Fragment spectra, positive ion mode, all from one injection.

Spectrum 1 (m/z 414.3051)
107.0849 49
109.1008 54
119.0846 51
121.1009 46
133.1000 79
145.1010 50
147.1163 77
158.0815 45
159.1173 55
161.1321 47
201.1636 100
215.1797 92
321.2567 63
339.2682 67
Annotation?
The ion is C26H40NO3+. Likely class: Steroids and steroid derivatives. Possibly formed in the source. Observed at 5.3 min.
Assigned peaks: 107.0849 C8H11+; 109.1008 C8H13+; 119.0846 C9H11+; 121.1009 C9H13+; 133.1000 C10H13+; 145.1010 C11H13+; 147.1163 C11H15+; 158.0815 C7H12NO3+; 159.1173 C12H15+; 161.1321 C12H17+; 201.1636 C15H21+; 215.1797 C16H23+; 321.2567 C24H33+; 339.2682 C24H35O+

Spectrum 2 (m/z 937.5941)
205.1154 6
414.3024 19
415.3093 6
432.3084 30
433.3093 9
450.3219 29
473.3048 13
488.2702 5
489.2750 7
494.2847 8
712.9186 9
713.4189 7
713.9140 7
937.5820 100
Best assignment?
The ion is C52H86KN2O10+. This ion alone may not settle the call. Observed at 5.4 min.
Assigned peaks: 205.1154 C8H17N2O4+; 432.3084 C26H42NO4+; 450.3219 C26H44NO5+; 713.4189 C41H61O10+; 937.5820 precursor

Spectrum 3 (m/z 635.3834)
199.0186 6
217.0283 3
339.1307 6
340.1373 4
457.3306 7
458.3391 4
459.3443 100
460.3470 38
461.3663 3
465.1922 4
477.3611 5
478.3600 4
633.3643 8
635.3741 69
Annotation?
C33H56NaO10+; most likely C33H56O10 as [M+Na]+. No structure assigned. Likely class: Steroids and steroid derivatives. Observed at 5.5 min.
Possible structures for C33H56O10 [M+Na]+ (probability): 17% cholestane-3,7,12,25-tetrol-3-glucuronide, CC(CCCC(C)(C)O)C1CCC2C3C(O)CC4CC(OC5OC(C(=O)O)C(O)C(O)C5O)CCC4(C)C3CC(O)C12C; 3% CC(C)CC(CC(C)C1CCC2C3C(O)CC4CC(O)CCC4(C)C3CC(O)C12C)OC1OC(C(=O)O)C(O)C(O)C1O; 80% none of these

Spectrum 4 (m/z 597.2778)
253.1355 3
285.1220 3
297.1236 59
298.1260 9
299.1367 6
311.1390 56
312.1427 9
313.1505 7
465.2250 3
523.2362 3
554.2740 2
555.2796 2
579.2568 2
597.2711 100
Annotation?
C34H37N4O6+; most likely C34H36N4O6 as [M+H]+. No structure assigned. Likely class: Tetrapyrroles and derivatives. Observed at 5.8 min.
Assigned peaks: 253.1355 C9H21N2O6+; 285.1220 C16H17N2O3+; 523.2362 C31H31N4O4+; 597.2711 precursor
Possible structures for C34H36N4O6 [M+H]+ (probability): 5% C=CC1=C(C)C(C=c2[nH]c(=Cc3[nH]c(C=C4NC(=O)C(C)=C4C=C)c(C)c3CCC(=O)O)c(CCC(=O)OC)c2C)=NC1=O (in silico); 5% C=CC1=C(C)C(C=c2[nH]c(=Cc3[nH]c(C=C4NC(=O)C(C)=C4C=C)c(C)c3CCC(=O)OC)c(CCC(=O)O)c2C)=NC1=O (in silico); 90% none of these

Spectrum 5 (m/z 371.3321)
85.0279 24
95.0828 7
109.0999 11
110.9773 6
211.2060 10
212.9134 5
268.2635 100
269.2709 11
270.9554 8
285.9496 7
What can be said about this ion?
The ion is C21H43N2O3+. Likely class: Carboxylic acids and derivatives. Observed at 5.8 min.
Assigned peaks: 85.0279 C4H5O2+; 109.0999 C8H13+; 211.2060 C14H27O+; 268.2635 C17H34NO+

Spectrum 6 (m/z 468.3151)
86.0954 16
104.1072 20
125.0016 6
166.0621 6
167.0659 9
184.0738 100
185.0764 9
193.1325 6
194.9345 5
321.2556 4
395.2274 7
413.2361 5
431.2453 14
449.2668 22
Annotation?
The ion is C22H47NO7P+. Likely class: Glycerophospholipids. Observed at 5.9 min.
Assigned peaks: 86.0954 C5H12N+; 104.1072 C5H14NO+; 166.0621 C5H13NO3P+; 321.2556 C17H38O3P+

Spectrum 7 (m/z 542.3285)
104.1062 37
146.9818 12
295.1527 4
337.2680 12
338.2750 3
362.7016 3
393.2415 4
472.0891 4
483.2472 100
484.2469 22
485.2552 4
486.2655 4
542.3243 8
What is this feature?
C26H50NNaO7P+; most likely C26H50NO7P as [M+Na]+. No structure assigned. Likely class: Glycerophospholipids. Observed at 6.3 min.
Assigned peaks: 104.1062 C5H14NO+; 483.2472 C23H41NaO7P+; 542.3243 precursor

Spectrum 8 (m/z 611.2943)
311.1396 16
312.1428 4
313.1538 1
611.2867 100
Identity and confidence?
The ion is C35H39N4O6+. Likely class: Tetrapyrroles and derivatives. Observed at 6.6 min.

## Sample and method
Organism: Homo sapiens
Instrument: maXis
Preparation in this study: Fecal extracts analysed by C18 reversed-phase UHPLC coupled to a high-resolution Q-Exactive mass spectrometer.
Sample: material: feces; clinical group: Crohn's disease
Dataset: IBD Severity Part 2 Human Samples
